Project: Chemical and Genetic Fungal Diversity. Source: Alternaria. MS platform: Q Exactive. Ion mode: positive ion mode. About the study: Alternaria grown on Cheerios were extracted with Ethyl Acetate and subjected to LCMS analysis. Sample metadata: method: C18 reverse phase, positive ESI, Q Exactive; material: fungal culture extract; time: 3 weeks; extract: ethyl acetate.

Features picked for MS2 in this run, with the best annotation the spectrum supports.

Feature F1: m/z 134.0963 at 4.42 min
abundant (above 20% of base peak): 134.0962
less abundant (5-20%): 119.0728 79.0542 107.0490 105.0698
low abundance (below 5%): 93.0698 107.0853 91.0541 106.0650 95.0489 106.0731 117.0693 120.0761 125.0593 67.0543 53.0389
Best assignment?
Fragment formulas: 105.0698 C8H9+, 79.0542 C6H7+. Composition C9H12N+; not identified further. Estimated probability 1.00.

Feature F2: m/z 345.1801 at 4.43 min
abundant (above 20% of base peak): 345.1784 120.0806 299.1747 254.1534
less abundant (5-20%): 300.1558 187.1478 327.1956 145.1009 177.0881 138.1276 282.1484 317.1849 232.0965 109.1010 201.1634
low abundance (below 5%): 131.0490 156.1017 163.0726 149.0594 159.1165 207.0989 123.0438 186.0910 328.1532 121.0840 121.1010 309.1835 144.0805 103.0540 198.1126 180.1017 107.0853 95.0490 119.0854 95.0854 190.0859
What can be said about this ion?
Peaks explained: 299.1747 C18H23N2O2+, 254.1534 C17H20NO+, 187.1478 C14H19+, 120.0806 C8H10N+. Composition C19H25N2O4+; not identified further. Likely class: Carboxylic acids and derivatives. Estimated probability 0.99.

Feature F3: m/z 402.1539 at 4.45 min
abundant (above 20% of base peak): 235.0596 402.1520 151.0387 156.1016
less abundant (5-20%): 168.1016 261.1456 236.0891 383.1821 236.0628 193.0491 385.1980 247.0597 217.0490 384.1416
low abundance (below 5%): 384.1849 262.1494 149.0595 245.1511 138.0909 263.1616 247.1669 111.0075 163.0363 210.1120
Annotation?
Assigned ions: 235.0596 C12H11O5+, 168.1016 C9H14NO2+, 156.1016 C8H14NO2+, 151.0387 C8H7O3+. C21H24NO7+; most likely C21H23NO7 as [M+H]+. No structure assigned. Estimated probability 0.88.

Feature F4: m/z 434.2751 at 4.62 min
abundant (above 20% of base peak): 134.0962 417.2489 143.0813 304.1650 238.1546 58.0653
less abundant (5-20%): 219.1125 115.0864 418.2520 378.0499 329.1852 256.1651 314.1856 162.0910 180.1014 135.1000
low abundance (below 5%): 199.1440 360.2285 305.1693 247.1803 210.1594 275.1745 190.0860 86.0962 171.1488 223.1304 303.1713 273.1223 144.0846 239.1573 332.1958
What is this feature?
Main product ions: 417.2489 C22H33N4O4+, 304.1650 C16H22N3O3+, 238.1546 C12H20N3O2+, 143.0813 C6H11N2O2+, 134.0962 C9H12N+, 58.0653 C3H8N+. C22H36N5O4+; most likely C22H32N4O4 as [M+NH4]+. No structure assigned. Likely class: Carboxylic acids and derivatives. Estimated probability 0.99.

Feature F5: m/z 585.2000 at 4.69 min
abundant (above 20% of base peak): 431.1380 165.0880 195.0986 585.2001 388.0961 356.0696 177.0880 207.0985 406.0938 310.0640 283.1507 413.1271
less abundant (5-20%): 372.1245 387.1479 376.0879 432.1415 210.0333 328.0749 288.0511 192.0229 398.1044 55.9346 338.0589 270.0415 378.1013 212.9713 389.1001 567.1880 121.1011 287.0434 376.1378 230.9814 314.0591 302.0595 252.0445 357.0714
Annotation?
Formula C29H25FN8O5 ([M+H]+), rings plus double bonds: 21. No structure assigned.

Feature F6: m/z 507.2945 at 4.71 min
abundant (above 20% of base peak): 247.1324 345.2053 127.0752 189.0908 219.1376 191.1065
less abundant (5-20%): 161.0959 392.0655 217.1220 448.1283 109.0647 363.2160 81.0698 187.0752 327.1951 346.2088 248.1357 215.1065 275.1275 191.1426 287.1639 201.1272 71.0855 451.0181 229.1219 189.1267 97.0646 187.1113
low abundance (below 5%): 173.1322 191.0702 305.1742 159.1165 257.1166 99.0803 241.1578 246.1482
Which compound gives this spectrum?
Composition C28H43O8+; not identified further. Estimated probability 0.94.

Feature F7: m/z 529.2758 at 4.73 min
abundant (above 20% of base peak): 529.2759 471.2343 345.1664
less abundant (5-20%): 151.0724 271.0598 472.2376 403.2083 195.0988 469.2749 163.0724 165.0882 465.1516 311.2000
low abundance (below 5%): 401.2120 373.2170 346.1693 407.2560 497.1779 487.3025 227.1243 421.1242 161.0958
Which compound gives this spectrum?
C28H42NaO8+; most likely C28H42O8 as [M+Na]+. No structure assigned. Estimated probability 0.98.

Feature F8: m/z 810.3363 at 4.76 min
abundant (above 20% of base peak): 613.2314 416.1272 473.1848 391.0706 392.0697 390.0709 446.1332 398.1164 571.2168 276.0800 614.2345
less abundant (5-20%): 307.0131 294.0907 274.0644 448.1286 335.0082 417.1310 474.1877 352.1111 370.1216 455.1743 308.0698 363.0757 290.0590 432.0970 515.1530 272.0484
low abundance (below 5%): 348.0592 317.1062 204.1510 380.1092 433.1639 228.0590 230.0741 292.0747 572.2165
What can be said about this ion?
No annotation.

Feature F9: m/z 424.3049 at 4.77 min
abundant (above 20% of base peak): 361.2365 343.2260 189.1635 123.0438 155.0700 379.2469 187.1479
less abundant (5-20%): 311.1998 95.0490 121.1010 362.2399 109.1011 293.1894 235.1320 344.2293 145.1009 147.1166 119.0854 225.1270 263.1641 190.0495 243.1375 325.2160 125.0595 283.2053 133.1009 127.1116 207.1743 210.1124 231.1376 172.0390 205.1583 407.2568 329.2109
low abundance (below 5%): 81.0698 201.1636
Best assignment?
Composition C24H42NO5+; not identified further. Likely class: Prenol lipids. Estimated probability 1.00.

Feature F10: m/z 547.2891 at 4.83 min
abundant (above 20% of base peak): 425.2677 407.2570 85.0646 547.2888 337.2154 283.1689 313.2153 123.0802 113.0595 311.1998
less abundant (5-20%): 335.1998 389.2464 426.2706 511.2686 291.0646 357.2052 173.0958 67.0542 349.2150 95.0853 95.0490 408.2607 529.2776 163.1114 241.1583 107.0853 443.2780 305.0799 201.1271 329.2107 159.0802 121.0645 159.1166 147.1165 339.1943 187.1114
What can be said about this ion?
Peaks explained: 425.2677 C27H37O4+, 407.2570 C27H35O3+, 337.2154 C23H29O2+, 313.2153 C21H29O2+, 283.1689 C19H23O2+, 85.0646 C5H9O+. Tentative composition C30H43O9+. Estimated probability 0.59.

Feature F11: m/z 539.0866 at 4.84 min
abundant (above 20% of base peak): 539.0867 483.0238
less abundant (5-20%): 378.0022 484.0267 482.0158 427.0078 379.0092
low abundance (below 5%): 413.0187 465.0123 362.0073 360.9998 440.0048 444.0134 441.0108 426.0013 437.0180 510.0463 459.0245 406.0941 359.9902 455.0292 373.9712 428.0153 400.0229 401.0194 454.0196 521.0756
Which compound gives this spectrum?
Level 4: C22H12F2N8O7 | [M+H]+.

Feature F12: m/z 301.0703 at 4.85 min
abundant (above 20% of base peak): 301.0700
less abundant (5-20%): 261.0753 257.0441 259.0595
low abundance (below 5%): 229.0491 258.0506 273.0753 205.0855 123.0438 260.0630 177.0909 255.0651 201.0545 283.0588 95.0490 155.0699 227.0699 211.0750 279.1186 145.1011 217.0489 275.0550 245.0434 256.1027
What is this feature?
Composition C16H13O6+; not identified further. Estimated probability 1.00.
